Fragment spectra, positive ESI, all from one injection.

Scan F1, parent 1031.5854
mz:131.118, int:16, id:C6H15N2O+
mz:319.246, int:14
mz:337.249, int:17
mz:462.267, int:100
mz:463.269, int:43
mz:480.274, int:47
mz:498.289, int:27
mz:499.292, int:18
mz:560.260, int:15
mz:998.050, int:14
Assignment: The ion is C52H91N2O14S2+. Class: Steroids and steroid derivatives. Retention 6.1 min.
Chance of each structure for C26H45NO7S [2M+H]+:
  30% Taurocholic acid, CC(CCC(=O)NCCS(=O)(=O)O)C1CCC2C3C(O)CC4CC(O)CCC4(C)C3CC(O)C12C
  3% CC(CCC(=O)NCCS(=O)(=O)O)C1CCC2C3C(O)CC4CC(O)CCC4(C)C3C(O)CC12C
  67% not listed

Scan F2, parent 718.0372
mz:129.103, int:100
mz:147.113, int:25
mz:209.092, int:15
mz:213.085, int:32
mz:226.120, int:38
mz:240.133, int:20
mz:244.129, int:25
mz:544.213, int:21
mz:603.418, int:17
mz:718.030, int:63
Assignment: Unknown. Retention 3.8 min.

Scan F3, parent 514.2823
mz:126.022, int:100, id:C2H8NO3S+
mz:159.116, int:20, id:C12H15+
mz:319.239, int:24, id:C24H31+
mz:335.235, int:65, id:C24H31O+
mz:337.250, int:47, id:C24H33O+
mz:353.246, int:40, id:C24H33O2+
mz:355.261, int:24, id:C24H35O2+
mz:460.249, int:25
mz:462.265, int:42
mz:478.259, int:28, id:C26H40NO5S+ (2 H2O lost)
Assignment: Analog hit: taurohyocholic acid | CC(CCC(=O)NCCS(=O)(=O)O)C1CCC2C3C(O)C(O)C4CC(O)CCC4(C)C3CCC12C | [M+H-H2O]+ | delta +15.9949 | +O. Ion formula C26H44NO7S+. The scaffold is a hypothesis. Retention 5.3 min.

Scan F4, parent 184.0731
mz:91.056, int:18
mz:95.049, int:12
mz:98.984, int:93, id:H4O4P+ (C5H11N lost)
mz:104.106, int:12, id:C5H14NO+ (HPO3 lost)
mz:107.049, int:22
mz:119.050, int:30
mz:123.044, int:26
mz:125.000, int:100, id:C2H6O4P+ (C3H9N lost)
mz:136.076, int:28
mz:184.074, int:37, id:precursor
Assignment: The ion is C5H15NO4P+. May be an in-source fragment. Retention 0.3 min.

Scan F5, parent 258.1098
mz:98.984, int:25, id:H4O4P+
mz:104.107, int:51, id:C5H14NO+
mz:105.109, int:7
mz:125.000, int:100, id:C2H6O4P+
mz:130.088, int:8
mz:166.062, int:25, id:C5H13NO3P+ (C3H8O3 lost)
mz:167.064, int:8
mz:184.072, int:61, id:C5H15NO4P+ (C3H6O2 lost)
mz:185.075, int:8
mz:258.109, int:10, id:precursor
Assignment: The ion is C8H21NO6P+. Retention 0.3 min.

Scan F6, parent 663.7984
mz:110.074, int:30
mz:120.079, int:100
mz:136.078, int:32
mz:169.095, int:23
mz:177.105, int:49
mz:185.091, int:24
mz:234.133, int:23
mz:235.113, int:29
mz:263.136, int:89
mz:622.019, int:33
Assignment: Unknown. Retention 4.4 min.

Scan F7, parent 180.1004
mz:91.054, int:12, id:C7H7+ (C3H7NO2 lost)
mz:102.043, int:18
mz:103.054, int:44, id:C8H7+ (C2H7NO2 lost)
mz:104.065, int:12
mz:106.062, int:11
mz:118.063, int:17
mz:120.080, int:100, id:C8H10N+ (C2H4O2 lost)
mz:121.064, int:16, id:C8H9O+ (C2H5NO lost)
mz:121.086, int:18
mz:146.058, int:11
Assignment: The ion is C10H14NO2+. Retention 1.5 min.
Chance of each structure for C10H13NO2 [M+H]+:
  28% Methyl l-phenylalaninate, COC(=O)C(N)Cc1ccccc1
  72% not listed

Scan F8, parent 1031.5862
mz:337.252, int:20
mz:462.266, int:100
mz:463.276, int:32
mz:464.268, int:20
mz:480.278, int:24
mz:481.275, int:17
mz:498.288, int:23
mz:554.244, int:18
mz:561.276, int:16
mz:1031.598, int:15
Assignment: The ion is C52H91N2O14S2+. Class: Steroids and steroid derivatives. Retention 6.0 min.
Chance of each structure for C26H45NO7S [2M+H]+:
  29% Taurocholic acid, CC(CCC(=O)NCCS(=O)(=O)O)C1CCC2C3C(O)CC4CC(O)CCC4(C)C3CC(O)C12C
  5% CC(CCC(=O)NCCS(=O)(=O)O)C1C(O)CC2C3C(O)CC4CC(O)CCC4(C)C3CCC21C
  66% not listed

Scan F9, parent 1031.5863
mz:126.021, int:6, id:C2H8NO3S+
mz:337.250, int:8
mz:355.263, int:6, id:C24H35O2+
mz:462.266, int:34
mz:463.270, int:13
mz:480.276, int:100
mz:481.277, int:36
mz:482.277, int:9
mz:498.285, int:13
mz:516.293, int:6
Assignment: The ion is C52H91N2O14S2+. Retention 5.1 min.
Chance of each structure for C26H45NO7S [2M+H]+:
  30% taurohyocholic acid, CC(CCC(=O)NCCS(=O)(=O)O)C1CCC2C3C(O)C(O)C4CC(O)CCC4(C)C3CCC12C
  70% not listed

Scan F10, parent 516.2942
mz:126.022, int:100, id:C2H8NO3S+
mz:159.116, int:46, id:C12H15+
mz:161.131, int:44
mz:223.148, int:29, id:C17H19+
mz:319.239, int:38
mz:337.253, int:82
mz:338.251, int:34
mz:355.261, int:46, id:C24H35O2+
mz:462.264, int:58, id:C26H40NO4S+ (3 H2O lost)
mz:480.278, int:43, id:C26H42NO5S+ (2 H2O lost)
Assignment: Ion C26H46NO7S+, likely [M+H]+ of C26H45NO7S; structure open. Class: Steroids and steroid derivatives. Retention 5.5 min.
Chance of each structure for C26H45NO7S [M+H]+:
  30% taurohyocholic acid, CC(CCC(=O)NCCS(=O)(=O)O)C1CCC2C3C(O)C(O)C4CC(O)CCC4(C)C3CCC12C
  5% CC(CCC(=O)NCCS(=O)(=O)O)C1CCC2C3(O)CCC4CC(O)CCC4(C)C3CC(O)C12C
  3% CC(CCC(=O)NCCS(=O)(=O)O)C1CCC2C3CC(O)C4CC(O)CCC4(C)C3CC(O)C12C
  62% not listed

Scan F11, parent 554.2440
mz:159.088, int:6
mz:183.148, int:5, id:C10H19N2O+
mz:199.105, int:5
mz:500.211, int:6, id:C30H28F2N3O2+ (3 H2O lost)
mz:518.224, int:21, id:C30H30F2N3O3+ (2 H2O lost)
mz:519.230, int:5
mz:520.220, int:5, id:C29H31FN3O5+ (CH3F lost)
mz:536.237, int:37, id:C30H32F2N3O4+ (H2O lost)
mz:537.232, int:9
mz:554.243, int:100, id:precursor
Assignment: Precursor ion composition C30H34F2N3O5+; no structure assigned. Retention 5.1 min.

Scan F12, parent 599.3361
mz:120.080, int:21, id:C8H10N+
mz:141.101, int:27, id:C7H13N2O+
mz:169.096, int:100, id:C8H13N2O2+
mz:171.110, int:25
mz:201.122, int:45, id:C9H17N2O3+
mz:282.178, int:38
mz:326.170, int:33, id:C15H24N3O5+
mz:371.228, int:54
mz:397.205, int:36
mz:441.268, int:20, id:C21H37N4O6+
Assignment: Ion C27H47N6O9+, likely [M+H]+ of C27H46N6O9; structure open. Class: Polypeptides. Retention 3.9 min.

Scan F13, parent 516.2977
mz:126.021, int:100, id:C2H8NO3S+
mz:159.115, int:25
mz:161.132, int:29, id:C12H17+
mz:208.064, int:25, id:C7H14NO4S+
mz:319.241, int:29, id:C24H31+
mz:337.251, int:83, id:C24H33O+
mz:338.255, int:22
mz:355.262, int:35, id:C24H35O2+
mz:462.265, int:77, id:C26H40NO4S+ (3 H2O lost)
mz:480.275, int:27, id:C26H42NO5S+ (2 H2O lost)
Assignment: Ion C26H46NO7S+, likely [M+H]+ of C26H45NO7S; structure open. Class: Steroids and steroid derivatives. Retention 5.1 min.
Chance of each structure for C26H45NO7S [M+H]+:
  30% taurohyocholic acid, CC(CCC(=O)NCCS(=O)(=O)O)C1CCC2C3C(O)C(O)C4CC(O)CCC4(C)C3CCC12C
  5% CC(CCC(=O)NCCS(=O)(=O)O)C1CCC2C3(O)CCC4CC(O)CCC4(C)C3CC(O)C12C
  3% CC(CCC(=O)NCCS(=O)(=O)O)C1CCC2C3CC(O)C4CC(O)CCC4(C)C3CC(O)C12C
  62% not listed

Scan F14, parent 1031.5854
mz:337.252, int:15
mz:462.266, int:100
mz:463.268, int:33
mz:464.267, int:8, id:C22H42NO7S+
mz:480.276, int:48
mz:481.278, int:15
mz:498.286, int:31
mz:499.290, int:11
mz:516.295, int:13
mz:1031.585, int:7, id:precursor
Assignment: The ion is C52H91N2O14S2+. Retention 5.8 min.

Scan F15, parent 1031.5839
mz:126.022, int:10, id:C2H8NO3S+
mz:337.251, int:6
mz:355.261, int:8, id:C24H35O2+
mz:462.266, int:32
mz:463.267, int:9
mz:480.276, int:100
mz:481.279, int:30
mz:482.278, int:9
mz:498.286, int:18
mz:499.289, int:8
Assignment: The ion is C52H91N2O14S2+. Class: Steroids and steroid derivatives. Retention 5.2 min.
Chance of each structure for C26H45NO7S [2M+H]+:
  30% taurohyocholic acid, CC(CCC(=O)NCCS(=O)(=O)O)C1CCC2C3C(O)C(O)C4CC(O)CCC4(C)C3CCC12C
  70% not listed

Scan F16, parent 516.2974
mz:126.022, int:100, id:C2H8NO3S+
mz:159.117, int:30, id:C12H15+
mz:161.132, int:21, id:C12H17+
mz:208.062, int:22, id:C7H14NO4S+
mz:319.240, int:29, id:C24H31+
mz:337.251, int:66, id:C24H33O+
mz:355.262, int:32, id:C24H35O2+
mz:462.266, int:52, id:C26H40NO4S+ (3 H2O lost)
mz:463.267, int:20
mz:480.276, int:32, id:C26H42NO5S+ (2 H2O lost)
Assignment: Ion C26H46NO7S+, likely [M+H]+ of C26H45NO7S; structure open. Retention 5.2 min.
Chance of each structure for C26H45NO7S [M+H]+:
  30% taurohyocholic acid, CC(CCC(=O)NCCS(=O)(=O)O)C1CCC2C3C(O)C(O)C4CC(O)CCC4(C)C3CCC12C
  5% CC(CCC(=O)NCCS(=O)(=O)O)C1CCC2C3(O)CCC4CC(O)CCC4(C)C3CC(O)C12C
  3% CC(CCC(=O)NCCS(=O)(=O)O)C1CCC2C3CC(O)C4CC(O)CCC4(C)C3CC(O)C12C
  62% not listed

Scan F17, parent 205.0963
mz:115.054, int:26, id:C9H7+ (C2H6N2O2 lost)
mz:117.058, int:17, id:C8H7N+•
mz:118.065, int:100, id:C8H8N+ (piece *c1c[nH]c2ccccc12)
mz:130.064, int:16, id:C9H8N+ indolylmethyl (quinolinium)
mz:132.081, int:23, id:C9H10N+ (piece *Cc1c[nH]c2ccccc12)
mz:142.064, int:32, id:C10H8N+ (CH5NO2 lost)
mz:143.072, int:53, id:C10H9N+•
mz:144.080, int:40, id:C10H10N+ (CH3NO2 lost)
mz:146.060, int:91, id:C9H8NO+ (C2H5NO lost)
mz:170.059, int:26, id:C11H8NO+ (H2O + NH3 lost)
Assignment: [M+H]+, C11H12N2O2, O=C(O)C(N)Cc1c[nH]c2ccccc12, Tryptophan [level 2]. Retention 0.9 min.

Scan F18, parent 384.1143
mz:136.061, int:14
mz:148.061, int:3
mz:162.077, int:24, id:C7H8N5+
mz:188.056, int:15
mz:192.051, int:18, id:C7H6N5O2+
mz:206.067, int:11, id:C8H8N5O2+
mz:234.061, int:17
mz:252.072, int:100, id:C9H10N5O4+ (piece *n1cnc2c(NC(CC(=O)O)C(=O)O)ncnc21)
mz:253.073, int:12
mz:384.115, int:4, id:precursor
Assignment: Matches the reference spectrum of S-N6-succinyladenosine. Formula C14H17N5O8, ion [M+H]+, structure O=C(O)CC(Nc1ncnc2c1ncn2C1OC(CO)C(O)C1O)C(=O)O. Retention 0.6 min.

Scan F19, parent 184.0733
mz:91.054, int:24
mz:98.984, int:100, id:H4O4P+ (C5H11N lost)
mz:104.107, int:11, id:C5H14NO+ (HPO3 lost)
mz:107.049, int:10
mz:119.051, int:14
mz:123.043, int:19
mz:125.000, int:95, id:C2H6O4P+ (C3H9N lost)
mz:136.074, int:22
mz:166.063, int:13, id:C5H13NO3P+ (H2O lost)
mz:184.073, int:35, id:precursor
Assignment: The ion is C5H15NO4P+. May be an in-source fragment. Retention 0.3 min.

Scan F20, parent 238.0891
mz:107.086, int:43
mz:119.086, int:30
mz:134.096, int:100, id:C9H12N+
mz:145.088, int:59, id:C10H11N+•
mz:146.095, int:27, id:C10H12N+ (C2H4O2S lost)
mz:149.041, int:41, id:C9H9S+ (C3H7NO2 lost)
mz:151.057, int:41, id:C9H11S+ (C3H5NO2 lost)
mz:158.096, int:35, id:C11H12N+ (CH4O2S lost)
mz:192.083, int:25, id:C11H14NS+ (CH2O2 lost)
mz:238.088, int:41, id:precursor
Assignment: Ion C12H16NO2S+, likely [M+H]+ of C12H15NO2S; structure open. Retention 4.2 min.
Chance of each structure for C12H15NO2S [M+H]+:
  16% 2-(3,4-dimethylphenyl)-1,3-thiazolidine-4-carboxylic acid, Cc1ccc(C2NC(C(=O)O)CS2)cc1C
  16% 2-(3,5-dimethylphenyl)-1,3-thiazolidine-4-carboxylic acid, Cc1cc(C)cc(C2NC(C(=O)O)CS2)c1
  68% not listed

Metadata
Sample origin: Mus musculus
Acquired on: maXis
Preparation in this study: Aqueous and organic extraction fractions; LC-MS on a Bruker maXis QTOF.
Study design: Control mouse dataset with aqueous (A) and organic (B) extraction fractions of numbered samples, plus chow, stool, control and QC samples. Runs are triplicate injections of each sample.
Run details: extract: aqueous
Title: Mouse dataset
Tags: Mouse
